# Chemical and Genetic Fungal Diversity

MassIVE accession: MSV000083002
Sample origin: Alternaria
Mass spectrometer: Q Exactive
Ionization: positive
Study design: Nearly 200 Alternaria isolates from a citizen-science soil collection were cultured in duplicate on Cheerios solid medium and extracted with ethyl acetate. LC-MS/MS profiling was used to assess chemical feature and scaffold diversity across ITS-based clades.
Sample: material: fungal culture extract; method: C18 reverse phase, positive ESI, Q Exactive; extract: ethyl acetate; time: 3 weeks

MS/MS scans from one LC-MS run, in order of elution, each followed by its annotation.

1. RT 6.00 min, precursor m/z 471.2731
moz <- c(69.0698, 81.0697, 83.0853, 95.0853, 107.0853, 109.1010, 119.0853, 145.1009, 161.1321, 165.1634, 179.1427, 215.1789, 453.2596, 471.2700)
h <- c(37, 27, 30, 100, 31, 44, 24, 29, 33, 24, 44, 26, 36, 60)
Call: No annotation.

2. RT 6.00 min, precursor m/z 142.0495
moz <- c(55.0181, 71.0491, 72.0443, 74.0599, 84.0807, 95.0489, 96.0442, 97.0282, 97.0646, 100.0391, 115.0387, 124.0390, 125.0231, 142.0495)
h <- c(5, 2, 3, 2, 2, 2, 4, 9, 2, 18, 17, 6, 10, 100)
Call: Ion formula C6H8NO3+; adduct and structure open. Estimated probability 0.99.
Peak assignments: 142.0495 = C6H8NO3+ (precursor) | 125.0231 = C6H5O3+ loss of NH3 | 124.0390 = C6H6NO2+ loss of H2O | 115.0387 = C5H7O3+ loss of HCN | 100.0391 = C4H6NO2+ loss of C2H2O | 97.0282 = C5H5O2+ loss of CH3NO | 96.0442 = C5H6NO+ loss of CH2O2 | 72.0443 = C3H6NO+ loss of C3H2O2 | 71.0491 = C4H7O+ loss of C2HNO2 | 55.0181 = C3H3O+ loss of C3H5NO2

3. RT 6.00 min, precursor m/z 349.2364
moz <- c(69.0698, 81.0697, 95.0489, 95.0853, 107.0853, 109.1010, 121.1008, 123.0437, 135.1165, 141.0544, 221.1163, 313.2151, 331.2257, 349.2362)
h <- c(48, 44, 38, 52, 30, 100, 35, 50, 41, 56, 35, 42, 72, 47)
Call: Ion formula C21H33O4+; adduct and structure open. Class: Prenol lipids. Estimated probability 1.00.
Peak assignments: 349.2362 = C21H33O4+ (precursor) | 331.2257 = C21H31O3+ loss of H2O | 313.2151 = C21H29O2+ loss of 2 H2O | 221.1163 = C13H17O3+ | 141.0544 = C7H9O3+ | 135.1165 = C10H15+ | 123.0437 = C7H7O2+ | 109.1010 = C8H13+ | 107.0853 = C8H11+ | 95.0853 = C7H11+ | 95.0489 = C6H7O+ | 81.0697 = C6H9+ | 69.0698 = C5H9+

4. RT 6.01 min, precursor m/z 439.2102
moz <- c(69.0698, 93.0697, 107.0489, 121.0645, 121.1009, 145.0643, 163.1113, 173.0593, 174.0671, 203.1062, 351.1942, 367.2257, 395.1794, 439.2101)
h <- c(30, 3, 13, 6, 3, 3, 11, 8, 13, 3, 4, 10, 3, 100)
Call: Ion formula C26H31O6+; adduct and structure open. Estimated probability 0.97.
Peak assignments: 439.2101 = C26H31O6+ (precursor) | 367.2257 = C24H31O3+ loss of C2O3 | 351.1942 = C23H27O3+ loss of C3H4O3 | 203.1062 = C13H15O2+ | 174.0671 = C11H10O2+• | 173.0593 = C11H9O2+ | 163.1113 = C11H15O+ | 145.0643 = C10H9O+ | 121.0645 = C8H9O+ | 107.0489 = C7H7O+ | 93.0697 = C7H9+ | 69.0698 = C5H9+

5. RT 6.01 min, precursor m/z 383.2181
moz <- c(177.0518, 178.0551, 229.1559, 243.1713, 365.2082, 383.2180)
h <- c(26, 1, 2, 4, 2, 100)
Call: C22H32NaO4+; most likely C22H32O4 as [M+Na]+. No structure assigned. Estimated probability 0.97.
Peak assignments: 383.2180 = C22H32NaO4+ (precursor) | 365.2082 = C22H30NaO3+ loss of H2O | 243.1713 = C15H24NaO+ | 229.1559 = C14H22NaO+ | 177.0518 = C8H10NaO3+
Structure candidates for C22H32O4 [M+Na]+, most likely first: 8% BCA 5, COC1CCC(=O)C(CC2C(C(C)=CCC=C(C)C)=CCC2(C)O)=C1O | 6% Tricycloalternarene 10b, COC1CCC2=C(CC3C(C(C)CCC=C(C)CO)=CCC3(C)O2)C1=O | 86% not listed

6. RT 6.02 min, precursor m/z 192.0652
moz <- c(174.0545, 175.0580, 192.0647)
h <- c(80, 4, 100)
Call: Ion formula C10H10NO3+; adduct and structure open. Estimated probability 1.00.
Peak assignments: 192.0647 = C10H10NO3+ (precursor) | 174.0545 = C10H8NO2+ loss of H2O

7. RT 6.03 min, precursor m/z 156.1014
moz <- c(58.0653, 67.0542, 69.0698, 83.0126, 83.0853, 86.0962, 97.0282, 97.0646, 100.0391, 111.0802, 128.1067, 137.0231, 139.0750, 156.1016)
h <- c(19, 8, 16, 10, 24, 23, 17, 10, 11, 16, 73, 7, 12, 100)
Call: C8H13NO2, [M+H]+: Bemegride or an isomer (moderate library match). CCC1(C)CC(=O)NC(=O)C1.
Peak assignments: 156.1016 = C8H14NO2+ (precursor) | 139.0750 = C8H11O2+ loss of NH3 | 128.1067 = C7H14NO+ loss of CO | 111.0802 = C7H11O+ loss of CH3NO | 97.0646 = C6H9O+ loss of C2H5NO | 86.0962 = C5H12N+ loss of C3H2O2 | 83.0853 = C6H11+ loss of C2H3NO2 | 69.0698 = C5H9+ loss of C3H5NO2 | 67.0542 = C5H7+ loss of C3H7NO2

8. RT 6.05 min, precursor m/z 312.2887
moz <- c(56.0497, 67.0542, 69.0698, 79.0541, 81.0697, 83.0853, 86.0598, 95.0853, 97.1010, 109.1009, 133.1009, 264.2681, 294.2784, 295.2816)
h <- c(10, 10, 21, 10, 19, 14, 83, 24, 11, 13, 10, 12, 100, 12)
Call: Ion formula C19H38NO2+; adduct and structure open. Estimated probability 1.00.
Peak assignments: 294.2784 = C19H36NO+ loss of H2O | 264.2681 = C18H34N+ loss of CH4O2 | 133.1009 = C10H13+ | 109.1009 = C8H13+ | 97.1010 = C7H13+ | 95.0853 = C7H11+ | 86.0598 = C4H8NO+ | 83.0853 = C6H11+ | 81.0697 = C6H9+ | 79.0541 = C6H7+ | 69.0698 = C5H9+ | 67.0542 = C5H7+ | 56.0497 = C3H6N+
